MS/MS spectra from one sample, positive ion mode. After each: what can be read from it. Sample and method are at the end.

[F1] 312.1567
103.0552 13 C8H7+
104.0564 4
105.0333 6 C7H5O+
111.0711 4
115.0542 18 C9H7+ (C10H15NO3 lost)
116.0630 4
131.0488 25 C9H7O+ (C10H15NO2 lost)
136.1136 4
141.0692 100 C11H9+ (C8H13NO3 lost)
142.0760 9
145.1006 6 C11H13+ (C8H9NO3 lost)
149.0577 11 C9H9O2+ (C10H13NO lost)
151.0968 8
164.1016 8
169.0626 77 C12H9O+ (C7H13NO2 lost)
170.0660 9
185.1027 5
187.0726 5
197.0605 5 C13H9O2+ (C6H13NO lost)
199.0744 7 C13H11O2+ (C6H11NO lost)
227.0715 10
231.0945 5
Annotation: The ion is C19H22NO3+. Class: Benzodioxoles. Retention 385 s.

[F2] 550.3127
116.0760 4
151.0543 3
177.1225 3
199.1840 3
201.1734 3
202.1703 3
237.0937 5
255.1198 3
286.1844 3
290.1364 4
344.1743 4
469.2374 3
493.3012 3
514.2869 4
530.2498 3
532.2983 100 C31H43NNaO5+ (H2O lost)
533.3007 31
534.2787 5 C30H41NNaO6+ (CH4 lost)
534.3051 6
548.2602 11
548.3049 7
550.3111 83
Annotation: Likely formula C31H45NO6 ([M+Na]+, ion C31H45NNaO6+). Class: Steroids and steroid derivatives. Another ion of the same compound would help confirm this. Retention 367 s.

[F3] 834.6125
155.0677 3
289.1479 3
355.2609 47 C24H35O2+
356.2670 11
371.2530 3
373.2704 100 C24H37O3+
374.2758 17
375.2768 3
391.2799 10 C24H39O4+
424.3168 2
426.3163 31
427.3211 11
431.2737 3
799.5790 2
817.5687 4
818.5786 2
Annotation: The ion is C48H84NO10+. Class: Steroids and steroid derivatives. Retention 327 s.

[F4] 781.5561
309.2563 37 C23H33+
310.2602 8
337.2523 19 C24H33O+
338.2555 5
355.2628 63 C24H35O2+
356.2661 16
373.2732 100 C24H37O3+
374.2775 25
375.2820 5
391.2827 46 C24H39O4+
392.2877 14
Annotation: The ion is C48H77O8+. Class: Steroids and steroid derivatives. Retention 357 s.

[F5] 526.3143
136.0387 6
145.1007 49 C11H13+
146.1038 6
147.1170 11 C11H15+
149.1325 22 C11H17+
159.1164 9 C12H15+
161.1329 9 C12H17+
185.1305 6 C14H17+
199.1476 21 C15H19+
201.1635 14 C15H21+
213.1633 15 C16H21+
215.1788 12 C16H23+
227.1440 6
227.1789 10 C17H23+
245.1507 8 C16H21O2+
309.2561 100 C23H33+
310.2592 25
319.2415 8 C21H35S+
337.2509 25
338.2553 6
355.2616 34
356.2661 10
Annotation: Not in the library, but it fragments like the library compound (CC(CCC(=O)NCCS(=O)(=O)O)C1CCC2C3CCC4CC(O)CCC4(C)C3CC(=O)C12C) offset by +28.0313 = +C2H4. Ion C28H48NO6S+, neutral C28H47NO6S. The link is tentative. Retention 372 s.

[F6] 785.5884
107.0490 4 C7H7O+
147.1158 5 C11H15+
155.0712 12 C8H11O3+
181.1211 4 C11H17O2+
202.1685 4
209.1584 4
221.1514 7 C14H21O2+
309.2603 7
321.2509 4
337.2407 4
339.2668 9 C24H35O+
340.2718 4
341.2727 4
355.2575 7
356.2632 5
357.2753 100 C24H37O2+
358.2808 26
359.2858 4
373.2710 10 C24H37O3+
374.2752 10
375.2885 12 C24H39O3+
496.2099 4
Annotation: The ion is C48H81O8+. Class: Steroids and steroid derivatives. Retention 354 s.

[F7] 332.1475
105.0336 100 C7H5O+ benzoyl
106.0361 12
113.0993 2
149.0576 100 C9H9O2+ (*CCOC(=O)c1ccccc1)
150.0598 17
Annotation: Best structure, with high confidence: Diethylene glycol dibenzoate, O=C(OCCOCCOC(=O)c1ccccc1)c1ccccc1 (C18H18O5, [M+NH4]+). Class: Benzene and substituted derivatives. Retention 383 s.
Structure candidates for C18H18O5 [M+NH4]+, most likely first: Diethylene glycol dibenzoate, O=C(OCCOCCOC(=O)c1ccccc1)c1ccccc1 (94%); other (6%)

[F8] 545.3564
135.1178 13 C10H15+
136.0388 9 C7H6NO2+
149.1339 7
154.0497 12 C7H8NO3+
175.1513 8
177.1270 8 C12H17O+
187.1487 7 C14H19+
201.1662 11
215.1774 22 C16H23+
229.1573 10 C16H21O+
231.1724 8 C16H23O+
236.0935 21
243.2101 8 C18H27+
257.1873 7
321.2554 17
322.2617 12
339.2695 57 C24H35O+
340.2733 18
382.1979 10
492.3127 100 C31H42NO4+ (2 H2O + NH3 lost)
493.3136 49
510.3128 10
Annotation: Likely formula C31H45NO6 ([M+NH4]+, ion C31H49N2O6+). Class: Steroids and steroid derivatives. Retention 390 s.
Structure candidates for C31H45NO6 [M+NH4]+, most likely first: CC(CCC(=O)Nc1ccc(O)c(C(=O)O)c1)C1CCC2C3CCC4CC(O)CCC4(C)C3CC(O)C12C (in silico) (7%); CC(CCC(=O)Nc1ccc(O)c(C(=O)O)c1)C1CCC2C3C(O)CC4CC(O)CCC4(C)C3CCC12C (4%); Cc1ccc(OC(=O)CCC(C)C2CCC3C4CCC5CC(O)CCC5(C)C4CC(O)C23C)c([N+](=O)[O-])c1 (in silico) (3%); other (86%)

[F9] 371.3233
95.0864 10 C7H11+
105.0678 8
107.0833 5
109.1013 4
119.0826 5 C4H11N2O2+
131.0856 4 C10H11+
145.0239 4
145.0975 8 C6H13N2O2+
147.1140 24
157.1007 7 C12H13+
159.1125 7 C7H15N2O2+
163.1080 4
169.0966 5 C8H13N2O2+
177.0498 4
185.1343 4
197.1288 5 C10H17N2O2+ (C11H26O lost)
211.1463 4
213.1587 10 C11H21N2O2+ (C10H22O lost)
268.2604 100 C17H34NO+ (C4H9NO2 lost)
269.2582 16 C16H33N2O+ (C5H10O2 lost)
307.2340 4
325.2505 4
Annotation: The ion is C21H43N2O3+. Retention 363 s.

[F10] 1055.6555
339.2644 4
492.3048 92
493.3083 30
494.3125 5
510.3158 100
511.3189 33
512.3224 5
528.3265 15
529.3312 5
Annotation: The ion is C62H91N2O12+. Retention 368 s.
Structure candidates for C31H45NO6 [2M+H]+, most likely first: CC(CCC(=O)Nc1ccc(O)c(C(=O)O)c1)C1CCC2C3CCC4CC(O)CCC4(C)C3CC(O)C12C (in silico) (18%); CC(CCC(=O)Nc1ccc(O)c(C(=O)O)c1)C1CCC2C3C(O)CC4CC(O)CCC4(C)C3CCC12C (6%); other (76%)

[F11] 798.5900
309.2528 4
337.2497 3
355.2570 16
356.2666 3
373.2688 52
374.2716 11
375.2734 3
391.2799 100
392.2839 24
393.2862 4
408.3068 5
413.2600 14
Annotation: Unassigned. Retention 356 s.

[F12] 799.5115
119.0846 4 C9H11+
141.0549 6 C7H9O3+
159.0660 4 C7H11O4+
254.1084 4
267.1305 4
317.2285 4 C17H33O5+
341.2461 3
411.2473 100
412.2530 36
413.2500 4
414.2682 4
437.1861 13
438.2004 4
449.2966 3
486.3148 4
528.3447 4
700.2251 3
720.2655 3
754.2189 4
780.2273 6
Annotation: The ion is C48H72NaO8+. Class: Steroids and steroid derivatives. Retention 364 s.

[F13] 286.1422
86.0973 2 C5H12N+ (*N1CCCCC1)
103.0547 9 C8H7+ (C9H13NO3 lost)
112.0724 2
115.0542 100 C9H7+ (C8H13NO3 lost)
116.0571 4
117.0693 3 C9H9+ (C8H11NO3 lost)
131.0478 8 C9H7O+ (C8H13NO2 lost)
135.0432 47 C8H7O2+ (C9H13NO lost)
136.0437 4
143.0474 58 C10H7O+ (C7H13NO2 lost)
144.0511 7
145.0654 5 C10H9O+ (C7H11NO2 lost)
150.0900 3 C9H12NO+ (C8H8O2 lost)
151.1000 6
159.0435 13 C10H7O2+ (C7H13NO lost)
161.0574 5
171.0415 33
173.0585 13 C11H9O2+ (*C=CC=Cc1ccc2c(c1)OCO2)
201.0529 75 C12H9O3+ (*C(=O)C=CC=Cc1ccc2c(c1)OCO2)
202.0547 9
Annotation: [M+H]+, C17H19NO3, O=C(C=CC=Cc1ccc2c(c1)OCO2)N1CCCCC1, Piperine [level 2] Stereochemistry is not determined. (Alkaloids and derivatives). Retention 353 s.

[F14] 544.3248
136.0354 21
147.1156 20 C11H15+
154.0476 29
159.1155 39 C12H15+
185.1305 37 C14H17+
192.0642 19 C10H10NO3+
197.1303 21 C15H17+
199.1461 31 C15H19+
209.1295 25
213.1654 44
227.1388 43
236.0884 100
295.2370 22
319.2396 41 C24H31+
337.2504 96 C24H33O+
338.2523 34
490.2890 95
491.2941 39
492.0833 26
510.0903 98
511.0910 21
528.1013 60
Annotation: Likely formula C31H45NO7 ([M+H]+, ion C31H46NO7+). Class: Steroids and steroid derivatives. Retention 340 s.
Structure candidates for C31H45NO7 [M+H]+, most likely first: CC(CCC(=O)Nc1ccc(O)c(C(=O)O)c1)C1CCC2C3C(O)CC4CC(O)CCC4(C)C3CC(O)C12C (in silico) (19%); other (81%)

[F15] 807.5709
357.2750 5
415.2774 100 C24H40NaO4+
416.2816 25
417.2845 2
433.2880 15
434.2950 5
456.3023 2
Annotation: The ion is C48H80NaO8+. Class: Steroids and steroid derivatives. Retention 377 s.

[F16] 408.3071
133.0996 20 C10H13+
145.1000 71 C11H13+
147.1181 13
149.1319 14 C11H17+
159.1144 15
161.1317 12 C12H17+
171.1125 9
185.1298 12
199.1454 25 C15H19+
201.1595 16
211.1412 9
213.1615 27 C16H21+ (C8H21NO4 lost)
215.1756 20
227.1770 16
245.1487 14
309.2547 100 C23H33+ (CH9NO4 lost)
310.2569 31
319.2408 11
337.2471 24
355.2595 64 C24H35O2+ (2 H2O + NH3 lost)
356.2591 12
373.2664 10
Annotation: Formula C24H38O4, ion [M+NH4]+. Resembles 12-Ketolithocholic acid (C1CC2CC(O)CCC2(C)C2CC(=O)C3(C)C(C(C)CCC(=O)O)CCC3C12) but not peak for peak; possibly an isomer. Class: Steroids and steroid derivatives. Retention 357 s.

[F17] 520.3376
86.0986 16
104.1077 15 C5H14NO+
137.0531 6
139.1118 7 C9H15O+
147.0807 5 C10H11O+
149.1021 6
157.1044 5
159.1260 8
160.1252 9
181.0242 6 C5H10O5P+
184.0716 100 C5H15NO4P+
186.0735 9
192.0472 6
199.0292 5
236.1016 6 C9H19NO4P+
242.2863 7
249.1815 6 C16H25O2+
485.2376 9
503.2744 5
504.2505 6
518.3746 6
520.3346 13 C26H51NO7P+ (precursor)
Annotation: Fragments are those of a lysophosphatidylcholine. Mass fits LPC 18:2, C26H50NO7P, as [M+H]+. Retention 391 s.

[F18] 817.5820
111.0416 3
114.0530 4
125.0557 3
141.0568 4
155.0706 10 C8H11O3+
159.1150 7 C12H15+
180.0978 4
210.0744 5
247.1720 5
337.2494 4 C24H33O+
344.1747 4
355.2606 85 C24H35O2+
356.2661 26
357.2641 8
373.2717 100 C24H37O3+
374.2764 19
375.2707 7 C20H39O6+
391.2787 4
408.1548 4
408.2200 4
409.2282 5
790.8163 3
Annotation: The ion is C48H81O10+. Class: Steroids and steroid derivatives. Retention 328 s.
Structure candidates for C24H40O5 [2M+H]+, most likely first: cholic acid, CC(CCC(=O)O)C1CCC2C3C(O)CC4CC(O)CCC4(C)C3CC(O)C12C (30%); other (70%)

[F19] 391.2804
105.0706 18 C8H9+
107.0859 18 C8H11+
119.0853 19 C9H11+
121.1012 15 C9H13+
133.1007 25 C10H13+
145.1006 100 C11H13+
147.1165 29 C11H15+
149.1315 34 C11H17+
159.1163 28 C12H15+
161.1316 18 C12H17+
173.1309 16 C13H17+
185.1315 18 C14H17+
187.1470 16 C14H19+
199.1468 52 C15H19+ (C9H20O4 lost)
201.1633 30 C15H21+ (C9H18O4 lost)
213.1622 30 C16H21+ (C8H18O4 lost)
215.1786 30 C16H23+ (C8H16O4 lost)
227.1778 21 C17H23+ (C7H16O4 lost)
309.2559 80 C23H33+ (CH6O4 lost)
310.2600 18
337.2512 16 C24H33O+ (3 H2O lost)
355.2622 27 C24H35O2+ (2 H2O lost)
Annotation: [M+H]+ of 12-Ketolithocholic acid (C24H38O4); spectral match. CC(CCC(=O)O)C1CCC2C3CCC4CC(O)CCC4(C)C3CC(=O)C12C No standard was run, so an isomer is possible. Class: Lipids and lipid-like molecules / Steroids and steroid derivatives. Retention 357 s.

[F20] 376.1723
93.0682 2
105.0340 62 C7H5O+ benzoyl
106.0366 4
135.1165 2
136.0402 2
149.0591 100 C9H9O2+ (*CCOC(=O)c1ccccc1)
149.1394 3
150.0621 11
Annotation: Best structure, with high confidence: Triethylene glycol dibenzoate, O=C(OCCOCCOCCOC(=O)c1ccccc1)c1ccccc1 (C20H22O6, [M+NH4]+). Class: Benzene and substituted derivatives. Retention 384 s.
Structure candidates for C20H22O6 [M+NH4]+, most likely first: Triethylene glycol dibenzoate, O=C(OCCOCCOCCOC(=O)c1ccccc1)c1ccccc1 (95%); other (5%)

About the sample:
The study covers: Homo sapiens, Bacteria
Instrument: Orbitrap Fusion
Preparation in this study: Fecal samples; TMT MS3 quantitative proteomics on Orbitrap Fusion; metabolomics by LC-MS/MS on Bruker Maxis qTOF.
Study: UC Severity Multiomics MSV000082094
MassIVE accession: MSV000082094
